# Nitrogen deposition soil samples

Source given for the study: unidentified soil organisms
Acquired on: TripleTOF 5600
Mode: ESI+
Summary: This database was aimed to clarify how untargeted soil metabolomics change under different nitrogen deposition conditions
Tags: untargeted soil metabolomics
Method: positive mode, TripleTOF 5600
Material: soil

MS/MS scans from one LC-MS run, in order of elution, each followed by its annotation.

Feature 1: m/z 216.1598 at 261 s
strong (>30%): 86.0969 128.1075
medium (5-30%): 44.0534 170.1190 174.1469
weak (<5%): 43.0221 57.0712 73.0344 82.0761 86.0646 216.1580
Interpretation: C11H21NO3, seen as [M+H]+; assigned to Ethyl 3-(N-butylacetamido)propionate, CCCCN(CCC(=O)OCC)C(C)=O. Class: Carboxylic acids and derivatives. Estimated probability 0.93.
Chance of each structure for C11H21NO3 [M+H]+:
- Ethyl 3-(N-butylacetamido)propionate, CCCCN(CCC(=O)OCC)C(C)=O (0.93)
- other (0.07)
Fragment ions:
- m/z 86.0969 C5H12N+
- m/z 128.1075 C7H14NO+ loss of C4H8O2
- m/z 170.1190 C9H16NO2+ loss of C2H6O
- m/z 216.1580 C11H22NO3+ (precursor)

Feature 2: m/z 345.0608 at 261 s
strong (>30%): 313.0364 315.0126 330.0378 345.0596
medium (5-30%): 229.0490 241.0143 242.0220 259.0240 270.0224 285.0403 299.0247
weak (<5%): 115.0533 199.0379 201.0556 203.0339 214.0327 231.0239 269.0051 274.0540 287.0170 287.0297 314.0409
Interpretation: Likely formula C17H12O8 ([M+H]+, ion C17H13O8+). Estimated probability 0.97.
Chance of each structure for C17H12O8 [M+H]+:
- COc1cc2c(=O)oc3c(OC)c(O)cc4c(=O)oc(c1OC)c2c34 (0.37)
- COc1c(OC)c2oc(=O)c3cc(O)c(O)c4oc(=O)c(c1C)c2c43 (0.13)
- COc1cc2c(=O)oc3c(OC)c(OC)cc4c(=O)oc(c1O)c2c34 (0.10)
- COc1cc2oc(=O)c3c(OC)c(O)cc4oc(=O)c(c1OC)c2c43 (0.03)
- other (0.37)
Fragment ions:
- m/z 115.0533 C9H7+
- m/z 199.0379 C12H7O3+
- m/z 201.0556 C12H9O3+
- m/z 203.0339 C11H7O4+
- m/z 229.0490 C13H9O4+
- m/z 259.0240 C13H7O6+ loss of C4H6O2
- m/z 285.0403 C15H9O6+ loss of C2H4O2
- m/z 313.0364 C16H9O7+ loss of CH4O
- m/z 345.0596 C17H13O8+ (precursor)

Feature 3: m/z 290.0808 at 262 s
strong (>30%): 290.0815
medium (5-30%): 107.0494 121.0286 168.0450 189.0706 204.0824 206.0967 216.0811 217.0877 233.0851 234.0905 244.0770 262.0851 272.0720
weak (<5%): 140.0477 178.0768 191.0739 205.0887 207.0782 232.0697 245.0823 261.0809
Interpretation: Likely formula C18H11NO3 ([M+H]+, ion C18H12NO3+). Estimated probability 0.95.
Chance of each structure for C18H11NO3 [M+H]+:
- O=C1C(=O)c2c([nH]c3ccccc23)C1=Cc1ccc(O)cc1 (0.22)
- 6-hydroxy-4-(1H-indol-3-yl)naphthalene-1,2-dione, O=C1C=C(c2c[nH]c3ccccc23)c2cc(O)ccc2C1=O (0.03)
- other (0.75)
Fragment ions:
- m/z 121.0286 C7H5O2+
- m/z 168.0450 C11H6NO+
- m/z 189.0706 C15H9+
- m/z 204.0824 C15H10N+ loss of C3H2O3
- m/z 206.0967 C15H12N+ loss of C3O3
- m/z 216.0811 C16H10N+ loss of C2H2O3
- m/z 234.0905 C16H12NO+ loss of C2O2
- m/z 244.0770 C17H10NO+ loss of CH2O2
- m/z 262.0851 C17H12NO2+ loss of CO
- m/z 272.0720 C18H10NO2+ loss of H2O
- m/z 290.0815 C18H12NO3+ (precursor)

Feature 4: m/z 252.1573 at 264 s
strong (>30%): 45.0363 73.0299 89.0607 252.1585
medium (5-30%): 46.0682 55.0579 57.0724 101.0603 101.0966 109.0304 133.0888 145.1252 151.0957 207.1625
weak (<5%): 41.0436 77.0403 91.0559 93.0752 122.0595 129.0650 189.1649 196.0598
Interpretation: Likely formula C12H23NO3 ([M+Na]+, ion C12H23NNaO3+). Class: Fatty Acyls. Another ion of the same compound would help confirm this. Estimated probability 0.93.
Fragment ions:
- m/z 73.0299 C3H5O2+
- m/z 101.0603 C5H9O2+
- m/z 101.0966 C6H13O+
- m/z 252.1585 C12H23NNaO3+ (precursor)

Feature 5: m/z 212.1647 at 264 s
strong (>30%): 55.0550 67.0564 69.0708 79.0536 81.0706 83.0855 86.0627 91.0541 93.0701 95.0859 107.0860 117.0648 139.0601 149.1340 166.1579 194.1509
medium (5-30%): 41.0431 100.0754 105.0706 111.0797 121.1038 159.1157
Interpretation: Ion formula C12H22NO2+; adduct and structure open. Estimated probability 1.00.
Fragment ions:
- m/z 55.0550 C4H7+
- m/z 69.0708 C5H9+
- m/z 79.0536 C6H7+
- m/z 81.0706 C6H9+
- m/z 83.0855 C6H11+
- m/z 91.0541 C7H7+
- m/z 93.0701 C7H9+
- m/z 95.0859 C7H11+
- m/z 100.0754 C5H10NO+
- m/z 105.0706 C8H9+
- m/z 107.0860 C8H11+
- m/z 111.0797 C7H11O+
- m/z 149.1340 C11H17+ loss of CH5NO2
- m/z 159.1157 C12H15+ loss of 2 H2O + NH3
- m/z 166.1579 C11H20N+ loss of CH2O2

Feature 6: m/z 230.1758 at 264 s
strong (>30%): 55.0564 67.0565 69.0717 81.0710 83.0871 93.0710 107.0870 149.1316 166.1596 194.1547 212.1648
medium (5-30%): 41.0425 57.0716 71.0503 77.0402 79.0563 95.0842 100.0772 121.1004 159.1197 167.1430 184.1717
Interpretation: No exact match. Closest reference: Dodecanedioic acid, O=C(O)CCCCCCCCCCC(=O)O ([M+H]+ 231.1591), shifted by -0.9840 (+HN -O). Formula C12H23NO3, [M+H]+. Treat the relationship as a lead only.
Fragment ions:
- m/z 71.0503 C4H7O+
- m/z 81.0710 C6H9+
- m/z 83.0871 C6H11+
- m/z 93.0710 C7H9+
- m/z 95.0842 C7H11+
- m/z 100.0772 C5H10NO+
- m/z 107.0870 C8H11+
- m/z 121.1004 C9H13+
- m/z 149.1316 C11H17+ loss of CH7NO3
- m/z 166.1596 C11H20N+ loss of CH2O2 + H2O
- m/z 167.1430 C11H19O+ loss of CH5NO2
- m/z 194.1547 C12H20NO+ loss of 2 H2O
- m/z 212.1648 C12H22NO2+ loss of H2O

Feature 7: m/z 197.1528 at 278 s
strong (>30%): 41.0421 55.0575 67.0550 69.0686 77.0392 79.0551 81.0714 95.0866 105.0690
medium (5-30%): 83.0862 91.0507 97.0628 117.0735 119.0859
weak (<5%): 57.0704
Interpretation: Ion formula C12H21O2+; adduct and structure open. Estimated probability 0.99.
Fragment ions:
- m/z 57.0704 C4H9+
- m/z 67.0550 C5H7+
- m/z 69.0686 C5H9+
- m/z 77.0392 C6H5+
- m/z 79.0551 C6H7+
- m/z 81.0714 C6H9+
- m/z 83.0862 C6H11+
- m/z 95.0866 C7H11+
- m/z 105.0690 C8H9+ loss of C4H12O2
- m/z 119.0859 C9H11+ loss of C3H10O2

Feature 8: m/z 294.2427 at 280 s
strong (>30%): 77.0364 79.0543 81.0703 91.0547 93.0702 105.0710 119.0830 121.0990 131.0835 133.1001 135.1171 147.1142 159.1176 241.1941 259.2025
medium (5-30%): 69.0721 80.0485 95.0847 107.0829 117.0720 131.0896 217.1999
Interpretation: Ion formula C18H32NO2+; adduct and structure open. Estimated probability 0.97.
Fragment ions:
- m/z 79.0543 C6H7+
- m/z 80.0485 C5H6N+
- m/z 81.0703 C6H9+
- m/z 91.0547 C7H7+
- m/z 93.0702 C7H9+
- m/z 95.0847 C7H11+
- m/z 105.0710 C8H9+
- m/z 133.1001 C10H13+
- m/z 135.1171 C10H15+
- m/z 159.1176 C12H15+
- m/z 241.1941 C18H25+ loss of 2 H2O + NH3

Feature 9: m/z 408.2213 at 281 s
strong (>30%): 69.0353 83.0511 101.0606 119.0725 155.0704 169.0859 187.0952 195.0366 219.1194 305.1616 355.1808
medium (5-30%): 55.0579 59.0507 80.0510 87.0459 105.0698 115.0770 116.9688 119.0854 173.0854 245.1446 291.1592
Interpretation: Ion formula C18H34NO9+; adduct and structure open. Class: Carboxylic acids and derivatives. Estimated probability 0.99.
Fragment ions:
- m/z 59.0507 C3H7O+
- m/z 101.0606 C5H9O2+
- m/z 105.0698 C8H9+
- m/z 115.0770 C6H11O2+
- m/z 119.0854 C9H11+
- m/z 155.0704 C8H11O3+
- m/z 169.0859 C9H13O3+
- m/z 187.0952 C9H15O4+
- m/z 291.1592 C17H23O4+
- m/z 305.1616 C14H25O7+

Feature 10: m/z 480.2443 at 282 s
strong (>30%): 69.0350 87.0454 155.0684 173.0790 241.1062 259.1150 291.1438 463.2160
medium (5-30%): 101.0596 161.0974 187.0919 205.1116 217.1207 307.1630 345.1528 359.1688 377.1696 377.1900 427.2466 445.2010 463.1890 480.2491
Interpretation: Ion formula C21H38NO11+; adduct and structure open. Class: Carboxylic acids and derivatives. Estimated probability 0.99.
Fragment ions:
- m/z 69.0350 C4H5O+
- m/z 87.0454 C4H7O2+
- m/z 101.0596 C5H9O2+
- m/z 161.0974 C11H13O+
- m/z 217.1207 C14H17O2+
- m/z 241.1062 C12H17O5+
- m/z 291.1438 C13H23O7+
- m/z 345.1528 C16H25O8+
- m/z 359.1688 C17H27O8+
- m/z 463.2160 C21H35O11+ loss of NH3
- m/z 480.2491 C21H38NO11+ (precursor)

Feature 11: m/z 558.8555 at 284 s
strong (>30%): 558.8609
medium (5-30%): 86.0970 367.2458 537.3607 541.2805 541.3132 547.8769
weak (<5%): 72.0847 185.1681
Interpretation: Not annotated.

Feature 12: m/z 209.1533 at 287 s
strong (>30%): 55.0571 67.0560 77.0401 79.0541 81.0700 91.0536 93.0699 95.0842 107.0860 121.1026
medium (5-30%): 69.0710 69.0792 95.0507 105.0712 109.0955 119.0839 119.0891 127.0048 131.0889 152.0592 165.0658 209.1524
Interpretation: Ion formula C13H21O2+; adduct and structure open. Estimated probability 1.00.
Fragment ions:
- m/z 69.0710 C5H9+
- m/z 77.0401 C6H5+
- m/z 79.0541 C6H7+
- m/z 81.0700 C6H9+
- m/z 91.0536 C7H7+
- m/z 93.0699 C7H9+
- m/z 95.0507 C6H7O+
- m/z 95.0842 C7H11+
- m/z 105.0712 C8H9+
- m/z 107.0860 C8H11+
- m/z 121.1026 C9H13+ loss of C4H8O2
- m/z 209.1524 C13H21O2+ (precursor)

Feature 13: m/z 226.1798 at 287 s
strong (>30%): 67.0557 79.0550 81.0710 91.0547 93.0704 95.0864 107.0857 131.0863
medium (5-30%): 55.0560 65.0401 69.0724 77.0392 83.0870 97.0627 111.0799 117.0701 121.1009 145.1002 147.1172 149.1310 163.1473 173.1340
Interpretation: Ion formula C13H24NO2+; adduct and structure open. Estimated probability 1.00.
Fragment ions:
- m/z 65.0401 C5H5+
- m/z 67.0557 C5H7+
- m/z 77.0392 C6H5+
- m/z 79.0550 C6H7+
- m/z 81.0710 C6H9+
- m/z 83.0870 C6H11+
- m/z 91.0547 C7H7+
- m/z 93.0704 C7H9+
- m/z 95.0864 C7H11+
- m/z 107.0857 C8H11+
- m/z 111.0799 C7H11O+
- m/z 117.0701 C9H9+
- m/z 121.1009 C9H13+
- m/z 131.0863 C10H11+ loss of C3H13NO2
- m/z 145.1002 C11H13+ loss of C2H11NO2
- m/z 147.1172 C11H15+ loss of C2H9NO2
- m/z 163.1473 C12H19+ loss of CH5NO2
- m/z 173.1340 C13H17+ loss of 2 H2O + NH3

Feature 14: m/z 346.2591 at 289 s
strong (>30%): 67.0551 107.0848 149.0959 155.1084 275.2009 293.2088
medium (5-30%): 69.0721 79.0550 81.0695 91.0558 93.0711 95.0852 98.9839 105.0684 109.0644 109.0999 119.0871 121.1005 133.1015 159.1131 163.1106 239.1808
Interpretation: Likely formula C18H32O5 ([M+NH4]+, ion C18H36NO5+). Estimated probability 0.94.
Fragment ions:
- m/z 67.0551 C5H7+
- m/z 79.0550 C6H7+
- m/z 81.0695 C6H9+
- m/z 91.0558 C7H7+
- m/z 93.0711 C7H9+
- m/z 95.0852 C7H11+
- m/z 107.0848 C8H11+
- m/z 109.0644 C7H9O+
- m/z 109.0999 C8H13+
- m/z 119.0871 C9H11+
- m/z 121.1005 C9H13+
- m/z 133.1015 C10H13+
- m/z 149.0959 C10H13O+
- m/z 155.1084 C9H15O2+
- m/z 163.1106 C11H15O+
- m/z 275.2009 C18H27O2+ loss of H9NO3
- m/z 293.2088 C18H29O3+ loss of 2 H2O + NH3

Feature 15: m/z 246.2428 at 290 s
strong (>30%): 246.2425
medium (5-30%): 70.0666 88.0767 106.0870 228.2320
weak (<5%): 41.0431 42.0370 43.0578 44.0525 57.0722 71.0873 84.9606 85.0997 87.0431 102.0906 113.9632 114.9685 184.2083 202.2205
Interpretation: Ion formula C14H32NO2+; adduct and structure open. Estimated probability 1.00.
Fragment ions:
- m/z 85.0997 C6H13+
- m/z 87.0431 C4H7O2+
- m/z 228.2320 C14H30NO+ loss of H2O
- m/z 246.2425 C14H32NO2+ (precursor)

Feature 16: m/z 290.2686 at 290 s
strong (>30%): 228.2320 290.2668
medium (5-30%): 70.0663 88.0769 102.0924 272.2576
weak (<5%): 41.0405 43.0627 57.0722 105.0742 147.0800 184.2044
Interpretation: Likely formula C16H35NO3 ([M+H]+, ion C16H36NO3+). Estimated probability 0.79.
Chance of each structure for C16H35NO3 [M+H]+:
- N,N-bis(2-hydroxyethyl)dodecan-1-amine oxide, CCCCCCCCCCCC[N+]([O-])(CCO)CCO (0.23)
- 2-[decyl-[2-(2-hydroxyethoxy)ethyl]amino]ethanol, CCCCCCCCCCN(CCO)CCOCCO (0.21)
- 1-[bis(2-hydroxyethyl)amino]dodecan-2-ol, CCCCCCCCCCC(O)CN(CCO)CCO (0.05)
- other (0.51)
Fragment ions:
- m/z 70.0663 C4H8N+
- m/z 88.0769 C4H10NO+
- m/z 102.0924 C5H12NO+
- m/z 228.2320 C14H30NO+ loss of C2H6O2
- m/z 272.2576 C16H34NO2+ loss of H2O
- m/z 290.2668 C16H36NO3+ (precursor)

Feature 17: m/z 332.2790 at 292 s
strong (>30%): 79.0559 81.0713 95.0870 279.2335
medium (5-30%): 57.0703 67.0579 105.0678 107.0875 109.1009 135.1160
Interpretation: Ion formula C18H38NO4+; adduct and structure open. Estimated probability 0.95.
Fragment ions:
- m/z 57.0703 C4H9+
- m/z 79.0559 C6H7+
- m/z 81.0713 C6H9+
- m/z 95.0870 C7H11+
- m/z 109.1009 C8H13+
- m/z 135.1160 C10H15+
- m/z 279.2335 C18H31O2+ loss of 2 H2O + NH3

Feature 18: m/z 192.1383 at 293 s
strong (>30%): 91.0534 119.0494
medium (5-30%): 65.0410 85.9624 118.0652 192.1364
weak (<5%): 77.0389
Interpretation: Ion formula C12H18NO+; adduct and structure open. Class: Benzene and substituted derivatives. Estimated probability 1.00.
Fragment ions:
- m/z 77.0389 C6H5+
- m/z 91.0534 C7H7+
- m/z 118.0652 C8H8N+ loss of C4H10O
- m/z 119.0494 C8H7O+ loss of C4H11N
- m/z 192.1364 C12H18NO+ (precursor)

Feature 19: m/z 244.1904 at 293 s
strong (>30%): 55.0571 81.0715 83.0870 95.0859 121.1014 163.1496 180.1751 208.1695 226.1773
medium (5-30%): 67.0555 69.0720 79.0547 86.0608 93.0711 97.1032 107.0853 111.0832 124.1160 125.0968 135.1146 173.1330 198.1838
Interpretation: Likely formula C13H25NO3 ([M+H]+, ion C13H26NO3+). Class: Fatty Acyls. Estimated probability 0.95.
Chance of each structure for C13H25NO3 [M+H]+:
- 13-amino-13-oxotridecanoic acid, NC(=O)CCCCCCCCCCCC(=O)O (in silico) (0.21)
- other (0.79)
Fragment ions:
- m/z 67.0555 C5H7+
- m/z 79.0547 C6H7+
- m/z 81.0715 C6H9+
- m/z 83.0870 C6H11+
- m/z 86.0608 C4H8NO+
- m/z 93.0711 C7H9+
- m/z 95.0859 C7H11+
- m/z 107.0853 C8H11+
- m/z 121.1014 C9H13+
- m/z 125.0968 C8H13O+
- m/z 163.1496 C12H19+ loss of CH7NO3
- m/z 173.1330 C13H17+ loss of H9NO3
- m/z 180.1751 C12H22N+ loss of CH2O2 + H2O
- m/z 198.1838 C12H24NO+ loss of CH2O2
- m/z 208.1695 C13H22NO+ loss of 2 H2O

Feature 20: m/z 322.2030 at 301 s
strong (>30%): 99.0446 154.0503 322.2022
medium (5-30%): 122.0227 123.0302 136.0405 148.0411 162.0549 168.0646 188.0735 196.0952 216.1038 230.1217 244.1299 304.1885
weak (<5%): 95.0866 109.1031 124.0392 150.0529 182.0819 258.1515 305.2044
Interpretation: Likely formula C18H27NO4 ([M+H]+, ion C18H28NO4+). Estimated probability 0.93.
Fragment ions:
- m/z 95.0866 C7H11+
- m/z 99.0446 C5H7O2+
- m/z 122.0227 C6H4NO2+
- m/z 124.0392 C6H6NO2+
- m/z 136.0405 C7H6NO2+
- m/z 148.0411 C8H6NO2+
- m/z 154.0503 C7H8NO3+
- m/z 162.0549 C9H8NO2+
- m/z 168.0646 C8H10NO3+
- m/z 182.0819 C9H12NO3+
- m/z 196.0952 C10H14NO3+
- m/z 258.1515 C16H20NO2+ loss of C2H8O2
- m/z 304.1885 C18H26NO3+ loss of H2O
- m/z 322.2022 C18H28NO4+ (precursor)
